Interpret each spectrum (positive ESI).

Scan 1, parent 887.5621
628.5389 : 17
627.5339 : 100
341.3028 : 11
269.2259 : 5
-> Likely formula C47H83O13P ([M+H]+, ion C47H84O13P+). Eluted at 18.3 min.
Fragment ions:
- 269.2259 C20H29+
- 341.3028 C21H41O3+
- 627.5339 C41H71O4+

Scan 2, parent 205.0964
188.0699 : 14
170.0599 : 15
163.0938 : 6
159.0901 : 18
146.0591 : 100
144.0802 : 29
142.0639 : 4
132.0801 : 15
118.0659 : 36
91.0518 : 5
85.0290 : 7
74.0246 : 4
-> Level 2: Tryptophan | C11H12N2O2 | [M+H]+ | NC(Cc1c[nH]c2ccccc12)C(=O)O. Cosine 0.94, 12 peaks. Eluted at 19.5 min.
Fragment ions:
- 74.0246 C2H4NO2+
- 118.0659 C8H8N+ from *c1c[nH]c2ccccc12
- 132.0801 C9H10N+ from *Cc1c[nH]c2ccccc12
- 142.0639 C10H8N+ (CH5NO2 lost)
- 144.0802 C10H10N+ (CH3NO2 lost)
- 146.0591 C9H8NO+ (C2H5NO lost)
- 170.0599 C11H8NO+ (H2O + NH3 lost)
- 188.0699 C11H10NO2+ (NH3 lost)

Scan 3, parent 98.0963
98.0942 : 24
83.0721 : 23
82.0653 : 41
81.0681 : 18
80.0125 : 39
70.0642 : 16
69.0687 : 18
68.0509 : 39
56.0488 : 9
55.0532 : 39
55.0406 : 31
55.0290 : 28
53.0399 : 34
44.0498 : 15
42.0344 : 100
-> Likely formula C6H11N ([M+H]+, ion C6H12N+). Eluted at 14.4 min.
Fragment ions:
- 42.0344 C2H4N+ (C4H8 lost)
- 44.0498 C2H6N+ (C4H6 lost)
- 55.0532 C4H7+ (C2H5N lost)
- 56.0488 C3H6N+ (C3H6 lost)
- 69.0687 C5H9+ (CH3N lost)
- 70.0642 C4H8N+ (C2H4 lost)
- 82.0653 C5H8N+ (CH4 lost)

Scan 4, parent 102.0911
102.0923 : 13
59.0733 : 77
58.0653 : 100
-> Ion formula C5H12NO+; adduct and structure open. Likely class: Organonitrogen compounds. May be an in-source fragment. Eluted at 19.2 min.
Fragment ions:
- 58.0653 C3H8N+ (C2H4O lost)
- 102.0923 C5H12NO+ precursor

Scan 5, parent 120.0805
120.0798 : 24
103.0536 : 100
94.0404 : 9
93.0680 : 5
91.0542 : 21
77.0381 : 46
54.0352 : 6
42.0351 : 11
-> Ion formula C8H10N+; adduct and structure open. Eluted at 16.4 min.
Fragment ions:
- 77.0381 C6H5+ (C2H5N lost)
- 91.0542 C7H7+ (CH3N lost)
- 103.0536 C8H7+ (NH3 lost)
- 120.0798 C8H10N+ precursor

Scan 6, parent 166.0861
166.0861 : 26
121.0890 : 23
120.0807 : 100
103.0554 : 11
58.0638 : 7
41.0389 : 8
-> Phenylalanine, NC(Cc1ccccc1)C(=O)O; C9H11NO2, [M+H]+. No standard was run. Eluted at 17.9 min.
Fragment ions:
- 41.0389 C3H5+
- 120.0807 C8H10N+ phenylalanine immonium
- 121.0890 C8H11N+•
- 166.0861 C9H12NO2+ precursor
Ranked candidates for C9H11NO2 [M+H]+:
- Phenylalanine, NC(Cc1ccccc1)C(=O)O (0.91)
- something else (0.09)

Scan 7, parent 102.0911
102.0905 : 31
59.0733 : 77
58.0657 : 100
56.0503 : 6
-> Ion formula C5H12NO+; adduct and structure open. May be an in-source fragment. Eluted at 18.0 min.
Fragment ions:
- 56.0503 C3H6N+ (C2H6O lost)
- 58.0657 C3H8N+ (C2H4O lost)
- 102.0905 C5H12NO+ precursor

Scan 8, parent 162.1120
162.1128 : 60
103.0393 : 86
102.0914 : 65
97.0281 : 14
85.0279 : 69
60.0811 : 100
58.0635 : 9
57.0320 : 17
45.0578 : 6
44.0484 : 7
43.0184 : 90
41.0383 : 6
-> Ion formula C7H16NO3+; adduct and structure open. Eluted at 15.8 min.
Fragment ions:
- 41.0383 C3H5+
- 43.0184 C2H3O+
- 44.0484 C2H6N+
- 60.0811 C3H10N+
- 85.0279 C4H5O2+ (C3H11NO lost)
- 102.0914 C5H12NO+ (C2H4O2 lost)
- 103.0393 C4H7O3+ (C3H9N lost)
- 162.1128 C7H16NO3+ precursor

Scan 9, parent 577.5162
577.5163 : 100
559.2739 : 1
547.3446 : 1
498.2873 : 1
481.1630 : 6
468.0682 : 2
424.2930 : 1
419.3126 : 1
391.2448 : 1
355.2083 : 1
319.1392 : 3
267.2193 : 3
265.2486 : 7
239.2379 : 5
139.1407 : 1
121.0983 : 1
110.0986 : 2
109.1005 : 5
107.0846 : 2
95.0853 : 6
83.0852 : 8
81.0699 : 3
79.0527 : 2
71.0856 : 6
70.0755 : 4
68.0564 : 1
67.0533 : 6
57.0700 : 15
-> Ion formula C37H69O4+; adduct and structure open. Likely class: Glycerolipids. Eluted at 19.0 min.
Fragment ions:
- 57.0700 C4H9+
- 67.0533 C5H7+
- 71.0856 C5H11+
- 81.0699 C6H9+
- 83.0852 C6H11+
- 95.0853 C7H11+
- 107.0846 C8H11+
- 109.1005 C8H13+
- 239.2379 C16H31O+
- 577.5163 C37H69O4+ precursor

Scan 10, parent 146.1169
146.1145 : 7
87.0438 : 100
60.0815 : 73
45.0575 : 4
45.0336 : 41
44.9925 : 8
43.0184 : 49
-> Likely formula C7H16NO2 ([M]+, ion C7H16NO2+). Eluted at 16.5 min.
Fragment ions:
- 43.0184 C2H3O+
- 45.0336 C2H5O+
- 60.0815 C3H10N+ (C4H6O2 lost)
- 87.0438 C4H7O2+ (C3H9N lost)
Ranked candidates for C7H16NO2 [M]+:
- Deoxycarnitine, C[N+](C)(C)CCCC(=O)O (0.50)
- Acetylcholine, CC(=O)OCC[N+](C)(C)C (0.10)
- something else (0.40)

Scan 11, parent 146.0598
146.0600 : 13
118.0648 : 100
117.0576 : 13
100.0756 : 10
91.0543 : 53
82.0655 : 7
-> Ion formula C9H8NO+; adduct and structure open. Eluted at 19.4 min.
Fragment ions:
- 91.0543 C7H7+ (C2HNO lost)
- 117.0576 C8H7N+•
- 118.0648 C8H8N+ (CO lost)
- 146.0600 C9H8NO+ precursor

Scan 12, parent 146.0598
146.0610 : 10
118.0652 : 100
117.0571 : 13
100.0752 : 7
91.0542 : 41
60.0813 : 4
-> Ion formula C9H8NO+; adduct and structure open. May be an in-source fragment. Eluted at 18.8 min.
Fragment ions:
- 91.0542 C7H7+ (C2HNO lost)
- 117.0571 C8H7N+•
- 118.0652 C8H8N+ (CO lost)
- 146.0610 C9H8NO+ precursor

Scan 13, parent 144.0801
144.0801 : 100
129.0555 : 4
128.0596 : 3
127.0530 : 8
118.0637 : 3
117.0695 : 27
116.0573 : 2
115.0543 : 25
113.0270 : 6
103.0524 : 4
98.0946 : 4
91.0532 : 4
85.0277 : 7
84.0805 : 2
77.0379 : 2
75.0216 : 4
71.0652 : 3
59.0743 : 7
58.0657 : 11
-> Ion formula C10H10N+; adduct and structure open. Eluted at 19.3 min.
Fragment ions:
- 77.0379 C6H5+ (C4H5N lost)
- 91.0532 C7H7+ (C3H3N lost)
- 115.0543 C9H7+ (CH3N lost)
- 117.0695 C9H9+ (HCN lost)
- 127.0530 C10H7+ (NH3 lost)
- 144.0801 C10H10N+ precursor

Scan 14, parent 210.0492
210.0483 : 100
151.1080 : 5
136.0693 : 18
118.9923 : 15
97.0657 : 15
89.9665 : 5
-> No confident match or formula. Eluted at 18.0 min.

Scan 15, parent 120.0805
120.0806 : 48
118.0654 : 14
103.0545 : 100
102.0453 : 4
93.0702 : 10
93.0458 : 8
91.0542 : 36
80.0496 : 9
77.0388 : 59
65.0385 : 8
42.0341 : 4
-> Ion formula C8H10N+; adduct and structure open. Eluted at 17.0 min.
Fragment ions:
- 42.0341 C2H4N+ (C6H6 lost)
- 65.0385 C5H5+ (C3H5N lost)
- 77.0388 C6H5+ (C2H5N lost)
- 80.0496 C5H6N+ (C3H4 lost)
- 91.0542 C7H7+ (CH3N lost)
- 93.0702 C7H9+ (HCN lost)
- 103.0545 C8H7+ (NH3 lost)
- 120.0806 C8H10N+ precursor

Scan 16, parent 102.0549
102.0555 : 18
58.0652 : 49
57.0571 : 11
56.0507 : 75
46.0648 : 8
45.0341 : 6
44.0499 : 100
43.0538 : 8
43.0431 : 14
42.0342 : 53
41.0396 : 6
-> Likely formula C4H7NO2 ([M+H]+, ion C4H8NO2+). Eluted at 14.3 min.
Fragment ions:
- 41.0396 C3H5+ (CH3NO2 lost)
- 42.0342 C2H4N+ (C2H4O2 lost)
- 43.0538 C3H7+ (CHNO2 lost)
- 44.0499 C2H6N+ (C2H2O2 lost)
- 45.0341 C2H5O+ (C2H3NO lost)
- 46.0648 C2H8N+ (C2O2 lost)
- 58.0652 C3H8N+ (CO2 lost)
- 102.0555 C4H8NO2+ precursor
Ranked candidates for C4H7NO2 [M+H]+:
- 3-(dimethylamino)oxiran-2-one, CN(C)C1OC1=O (0.10)
- 1-methylaziridine-2-carboxylic acid, CN1CC1C(=O)O (0.07)
- something else (0.83)

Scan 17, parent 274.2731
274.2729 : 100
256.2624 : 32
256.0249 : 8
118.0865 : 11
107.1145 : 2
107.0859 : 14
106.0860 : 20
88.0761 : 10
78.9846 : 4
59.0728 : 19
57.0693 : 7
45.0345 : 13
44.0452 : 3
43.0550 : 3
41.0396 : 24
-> Ion formula C16H36NO2+; adduct and structure open. Eluted at 14.5 min.
Fragment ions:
- 41.0396 C3H5+
- 43.0550 C3H7+
- 45.0345 C2H5O+
- 57.0693 C4H9+
- 107.0859 C8H11+
- 256.2624 C16H34NO+ (H2O lost)
- 274.2729 C16H36NO2+ precursor

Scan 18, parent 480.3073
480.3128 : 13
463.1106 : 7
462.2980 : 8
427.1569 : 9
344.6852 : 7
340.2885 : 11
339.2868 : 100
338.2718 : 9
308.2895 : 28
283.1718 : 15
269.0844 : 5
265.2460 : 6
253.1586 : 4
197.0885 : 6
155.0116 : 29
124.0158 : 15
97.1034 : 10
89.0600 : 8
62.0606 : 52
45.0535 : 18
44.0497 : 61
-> LPE 18:1, C23H46NO7P, [M+H]+; lysophosphatidylethanolamine by its class-specific fragments. Eluted at 14.5 min.
Fragment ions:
- 44.0497 C2H6N+
- 62.0606 C2H8NO+
- 89.0600 C4H9O2+
- 124.0158 C2H7NO3P+
- 253.1586 C18H21O+
- 339.2868 C21H39O3+
- 462.2980 C23H45NO6P+ (H2O lost)
- 480.3128 C23H47NO7P+ precursor

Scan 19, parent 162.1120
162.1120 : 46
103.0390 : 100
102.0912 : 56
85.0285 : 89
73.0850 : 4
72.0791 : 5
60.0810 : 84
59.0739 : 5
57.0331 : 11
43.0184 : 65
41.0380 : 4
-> Ion formula C7H16NO3+; adduct and structure open. Likely class: Organonitrogen compounds. Eluted at 16.4 min.
Fragment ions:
- 41.0380 C3H5+
- 43.0184 C2H3O+
- 57.0331 C3H5O+
- 60.0810 C3H10N+
- 85.0285 C4H5O2+ (C3H11NO lost)
- 102.0912 C5H12NO+ (C2H4O2 lost)
- 103.0390 C4H7O3+ (C3H9N lost)
- 162.1120 C7H16NO3+ precursor

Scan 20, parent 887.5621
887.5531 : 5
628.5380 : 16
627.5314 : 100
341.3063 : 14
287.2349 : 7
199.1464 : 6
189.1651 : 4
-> Likely formula C47H83O13P ([M+H]+, ion C47H84O13P+). Eluted at 14.6 min.
Fragment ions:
- 287.2349 C20H31O+
- 341.3063 C21H41O3+
- 627.5314 C41H71O4+
- 887.5531 C47H84O13P+ precursor

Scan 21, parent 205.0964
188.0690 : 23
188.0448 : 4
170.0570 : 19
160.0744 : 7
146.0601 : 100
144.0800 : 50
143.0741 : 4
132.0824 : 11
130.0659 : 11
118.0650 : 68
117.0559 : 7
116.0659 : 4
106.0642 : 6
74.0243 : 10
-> Putatively Tryptophan (C11H12N2O2, [M+H]+): NC(Cc1c[nH]c2ccccc12)C(=O)O. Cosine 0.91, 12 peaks. Eluted at 18.8 min.
Fragment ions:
- 74.0243 C2H4NO2+
- 118.0650 C8H8N+ from *c1c[nH]c2ccccc12
- 130.0659 C9H8N+ indolylmethyl (quinolinium)
- 144.0800 C10H10N+ (CH3NO2 lost)
- 146.0601 C9H8NO+ (C2H5NO lost)

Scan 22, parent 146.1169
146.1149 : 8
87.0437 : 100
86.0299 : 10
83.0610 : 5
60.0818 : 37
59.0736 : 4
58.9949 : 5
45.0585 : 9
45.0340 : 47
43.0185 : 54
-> Likely formula C7H16NO2 ([M]+, ion C7H16NO2+). Eluted at 15.2 min.
Fragment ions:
- 43.0185 C2H3O+
- 45.0340 C2H5O+
- 60.0818 C3H10N+ (C4H6O2 lost)
- 87.0437 C4H7O2+ (C3H9N lost)
Ranked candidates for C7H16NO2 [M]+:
- Deoxycarnitine, C[N+](C)(C)CCCC(=O)O (0.49)
- Acetylcholine, CC(=O)OCC[N+](C)(C)C (0.10)
- something else (0.41)

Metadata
Source: Homo sapiens
Instrument: 6545 Q-TOF LC/MS
Study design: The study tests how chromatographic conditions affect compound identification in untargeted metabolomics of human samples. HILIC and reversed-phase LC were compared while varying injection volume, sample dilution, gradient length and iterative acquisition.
This injection: dose: 10 uL injection
Study: Metabolomics Workbench ST001753 - GNPS Modifying Chromatography Conditions for Improved Unknown Feature Identification in Untargeted Metabolomics
